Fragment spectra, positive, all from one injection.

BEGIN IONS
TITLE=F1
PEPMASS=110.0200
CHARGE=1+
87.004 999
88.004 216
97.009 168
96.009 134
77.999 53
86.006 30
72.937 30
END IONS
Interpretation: No annotation. RT = 5.2 min

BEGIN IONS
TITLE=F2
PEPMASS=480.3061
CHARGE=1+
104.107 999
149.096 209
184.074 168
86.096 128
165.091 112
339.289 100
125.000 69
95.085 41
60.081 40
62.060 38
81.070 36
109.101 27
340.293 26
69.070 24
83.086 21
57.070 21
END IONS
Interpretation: Composition C23H47NO7P+; not identified further. Likely class: Glycerophospholipids. RT = 5.3 min

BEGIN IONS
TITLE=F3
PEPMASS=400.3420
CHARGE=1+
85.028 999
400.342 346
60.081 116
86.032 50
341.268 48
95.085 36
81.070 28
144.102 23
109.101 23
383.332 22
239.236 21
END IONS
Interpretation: Composition C23H46NO4+; not identified further. Likely class: Fatty Acyls. RT = 5.3 min

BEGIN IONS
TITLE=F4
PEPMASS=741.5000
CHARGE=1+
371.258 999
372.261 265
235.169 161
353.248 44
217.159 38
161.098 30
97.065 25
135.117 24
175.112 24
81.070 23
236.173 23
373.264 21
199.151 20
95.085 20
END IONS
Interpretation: Not annotated. RT = 5.3 min

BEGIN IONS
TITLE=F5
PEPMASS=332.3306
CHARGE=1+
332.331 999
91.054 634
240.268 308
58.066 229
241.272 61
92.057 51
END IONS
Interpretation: Benzyl-dimethyl-tetradecylammonium, CCCCCCCCCCCCCC[N+](C)(C)Cc1ccccc1 or a close isomer (C23H42N, [M]+). Likely class: Benzene and substituted derivatives. RT = 5.3 min.
Candidates for C23H42N [M]+, with the chance of each: Benzyl-dimethyl-tetradecylammonium, CCCCCCCCCCCCCC[N+](C)(C)Cc1ccccc1, p=0.97; something else, p=0.03

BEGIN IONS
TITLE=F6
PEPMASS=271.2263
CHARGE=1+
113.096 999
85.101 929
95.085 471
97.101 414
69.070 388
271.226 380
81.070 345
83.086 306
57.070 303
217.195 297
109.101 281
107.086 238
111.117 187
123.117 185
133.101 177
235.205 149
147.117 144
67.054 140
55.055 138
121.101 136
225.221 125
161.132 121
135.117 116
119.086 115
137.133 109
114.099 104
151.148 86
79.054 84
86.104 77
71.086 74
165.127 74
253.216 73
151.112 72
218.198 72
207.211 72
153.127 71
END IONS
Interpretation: C16H31O3+; most likely C16H30O3 as [M+H]+. No structure assigned. RT = 5.3 min

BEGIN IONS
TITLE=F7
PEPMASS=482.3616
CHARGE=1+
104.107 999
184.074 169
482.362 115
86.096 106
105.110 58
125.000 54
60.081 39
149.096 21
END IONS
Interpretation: Lipid LPC O-16:0 (C24H52NO6P, [M+H]+), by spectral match. Compound class: ether lysophosphatidylcholine. RT = 5.3 min

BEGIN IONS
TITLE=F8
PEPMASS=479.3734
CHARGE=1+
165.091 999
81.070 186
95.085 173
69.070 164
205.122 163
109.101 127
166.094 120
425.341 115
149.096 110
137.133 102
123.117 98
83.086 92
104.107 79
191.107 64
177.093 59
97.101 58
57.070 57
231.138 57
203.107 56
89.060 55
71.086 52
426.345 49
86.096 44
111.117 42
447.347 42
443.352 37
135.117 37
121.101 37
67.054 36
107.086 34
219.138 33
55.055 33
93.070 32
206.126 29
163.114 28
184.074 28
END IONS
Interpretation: C29H51O5+; most likely C29H50O5 as [M+H]+. No structure assigned. Likely class: Prenol lipids. RT = 5.3 min.
Candidates for C29H50O5 [M+H]+, with the chance of each: Cc1c(C)c2c(c(C)c1O)CCC(C)(CCCC(C)CCCC(C)(O)CCC(O)C(C)(C)O)O2, p=0.30; Cc1c(C)c2c(c(C)c1O)CCC(C)(CCCC(CO)CCCC(CO)CCCC(C)CO)O2, p=0.12; CCC(O)C(O)CCC(C)(O)CCCC(C)CCCC1(C)CCc2c(C)c(O)c(C)c(C)c2O1, p=0.06; something else, p=0.52

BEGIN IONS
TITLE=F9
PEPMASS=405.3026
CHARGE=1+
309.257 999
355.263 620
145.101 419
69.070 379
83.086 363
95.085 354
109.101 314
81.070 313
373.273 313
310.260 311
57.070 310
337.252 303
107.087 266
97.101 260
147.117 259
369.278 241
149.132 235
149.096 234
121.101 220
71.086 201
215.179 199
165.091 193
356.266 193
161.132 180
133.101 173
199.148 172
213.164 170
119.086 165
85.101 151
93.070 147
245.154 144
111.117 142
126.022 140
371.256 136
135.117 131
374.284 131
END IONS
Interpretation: Level 3: C25H40O4 | [M+H]+ | methyl (3alpha)-3-hydroxy-12-oxocholan-24-oate or isomer | COC(=O)CCC(C)C1CCC2C3CCC4CC(O)CCC4(C)C3CC(=O)C12C. (Lipids and lipid-like molecules / Steroids and steroid derivatives). RT = 5.3 min

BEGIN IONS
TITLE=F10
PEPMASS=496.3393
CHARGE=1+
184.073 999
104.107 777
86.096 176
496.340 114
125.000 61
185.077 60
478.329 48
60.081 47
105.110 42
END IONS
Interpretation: Level 3: LPC 16:0 | C24H50NO7P | [M+H]+. RT = 5.3 min

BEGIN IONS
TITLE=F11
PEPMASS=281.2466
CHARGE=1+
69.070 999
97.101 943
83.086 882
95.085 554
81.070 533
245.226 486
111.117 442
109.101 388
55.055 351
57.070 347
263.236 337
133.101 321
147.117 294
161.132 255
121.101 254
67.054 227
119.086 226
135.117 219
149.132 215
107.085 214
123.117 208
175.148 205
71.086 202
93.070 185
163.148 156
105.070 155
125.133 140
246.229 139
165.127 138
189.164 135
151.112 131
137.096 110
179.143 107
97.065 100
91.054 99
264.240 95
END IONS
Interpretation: Composition C18H33O2+; not identified further. Likely class: Fatty Acyls. RT = 5.3 min

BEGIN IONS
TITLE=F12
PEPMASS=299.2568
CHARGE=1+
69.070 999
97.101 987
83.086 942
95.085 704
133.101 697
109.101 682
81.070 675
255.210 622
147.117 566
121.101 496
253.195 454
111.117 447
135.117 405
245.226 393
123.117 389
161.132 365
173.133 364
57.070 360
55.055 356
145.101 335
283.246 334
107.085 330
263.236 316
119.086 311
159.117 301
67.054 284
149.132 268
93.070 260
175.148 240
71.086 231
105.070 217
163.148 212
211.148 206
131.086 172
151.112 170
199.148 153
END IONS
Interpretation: Composition C18H35O3+; not identified further. RT = 5.4 min

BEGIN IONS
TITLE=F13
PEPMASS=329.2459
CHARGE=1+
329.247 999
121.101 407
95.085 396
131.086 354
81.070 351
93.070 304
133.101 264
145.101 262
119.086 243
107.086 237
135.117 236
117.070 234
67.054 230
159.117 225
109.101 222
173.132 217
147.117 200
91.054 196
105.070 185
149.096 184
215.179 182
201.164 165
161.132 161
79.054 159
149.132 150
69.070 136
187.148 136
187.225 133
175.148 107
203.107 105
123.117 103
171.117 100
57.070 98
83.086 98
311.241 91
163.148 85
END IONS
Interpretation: Composition C22H33O2+; not identified further. RT = 5.4 min

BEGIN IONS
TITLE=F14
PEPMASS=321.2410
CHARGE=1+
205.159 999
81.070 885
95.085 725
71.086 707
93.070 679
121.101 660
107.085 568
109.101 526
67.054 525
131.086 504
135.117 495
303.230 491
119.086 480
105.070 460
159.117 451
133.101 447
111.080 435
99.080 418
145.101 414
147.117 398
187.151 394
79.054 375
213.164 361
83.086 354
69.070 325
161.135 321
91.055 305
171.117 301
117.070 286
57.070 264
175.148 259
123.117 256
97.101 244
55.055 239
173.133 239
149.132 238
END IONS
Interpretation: C20H33O3+; most likely C20H32O3 as [M+H]+. No structure assigned. RT = 5.4 min

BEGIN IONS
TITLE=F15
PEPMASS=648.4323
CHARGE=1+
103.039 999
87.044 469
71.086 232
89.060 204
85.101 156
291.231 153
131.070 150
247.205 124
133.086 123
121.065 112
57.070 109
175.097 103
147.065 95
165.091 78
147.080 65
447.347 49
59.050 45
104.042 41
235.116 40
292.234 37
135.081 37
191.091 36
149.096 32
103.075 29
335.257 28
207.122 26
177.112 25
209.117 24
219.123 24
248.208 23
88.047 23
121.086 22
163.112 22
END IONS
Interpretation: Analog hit: Nonoxynol-9 | CCCCCCCCCc1ccc(OCCOCCOCCOCCOCCOCCOCCOCCOCCO)cc1 | [M+NH4]+ | delta +13.9793 | +O -H2. That gives C33H58O11 ([M+NH4]+). The scaffold is a hypothesis. RT = 5.4 min

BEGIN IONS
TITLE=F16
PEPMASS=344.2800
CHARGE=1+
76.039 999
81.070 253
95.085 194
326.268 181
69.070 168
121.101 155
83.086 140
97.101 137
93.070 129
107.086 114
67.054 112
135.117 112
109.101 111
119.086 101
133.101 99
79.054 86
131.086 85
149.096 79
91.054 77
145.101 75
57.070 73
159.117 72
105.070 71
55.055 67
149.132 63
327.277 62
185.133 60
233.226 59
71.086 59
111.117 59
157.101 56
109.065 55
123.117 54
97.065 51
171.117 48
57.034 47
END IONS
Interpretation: Composition C19H38NO4+; not identified further. Likely class: Carboxylic acids and derivatives. RT = 5.4 min

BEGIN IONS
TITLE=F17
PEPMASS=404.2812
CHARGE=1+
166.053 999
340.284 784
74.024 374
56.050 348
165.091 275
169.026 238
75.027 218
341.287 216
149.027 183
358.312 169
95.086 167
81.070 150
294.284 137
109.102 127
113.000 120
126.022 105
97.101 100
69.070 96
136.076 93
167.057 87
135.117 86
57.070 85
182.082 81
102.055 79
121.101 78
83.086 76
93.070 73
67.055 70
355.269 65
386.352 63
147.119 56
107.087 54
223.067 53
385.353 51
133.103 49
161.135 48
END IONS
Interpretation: C21H42NO4S+; most likely C21H41NO4S as [M+H]+. No structure assigned. Likely class: Carboxylic acids and derivatives. RT = 5.4 min.
Candidates for C21H41NO4S [M+H]+, with the chance of each: 2-(hexadecanoylamino)-4-methylsulfinylbutanoic acid, CCCCCCCCCCCCCCCC(=O)NC(CCS(C)=O)C(=O)O (in silico), p=0.15; something else, p=0.85

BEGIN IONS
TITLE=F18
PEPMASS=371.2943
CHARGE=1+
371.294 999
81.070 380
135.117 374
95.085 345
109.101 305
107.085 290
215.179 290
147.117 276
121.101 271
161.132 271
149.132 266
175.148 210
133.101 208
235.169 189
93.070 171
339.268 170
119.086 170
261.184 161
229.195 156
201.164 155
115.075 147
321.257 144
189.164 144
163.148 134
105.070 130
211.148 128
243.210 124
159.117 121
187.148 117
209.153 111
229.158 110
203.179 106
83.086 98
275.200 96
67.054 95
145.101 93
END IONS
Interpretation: Composition C25H39O2+; not identified further. Likely class: Steroids and steroid derivatives. RT = 5.4 min

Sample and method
Species: Mus musculus
MS platform: Q Exactive
Sample: treatment: air (control); method: RPLC positive mode Q Exactive; material: feces; medium: high-fat diet; genotype: Ldlr knockout; health: healthy; time: age 16 weeks
Dataset: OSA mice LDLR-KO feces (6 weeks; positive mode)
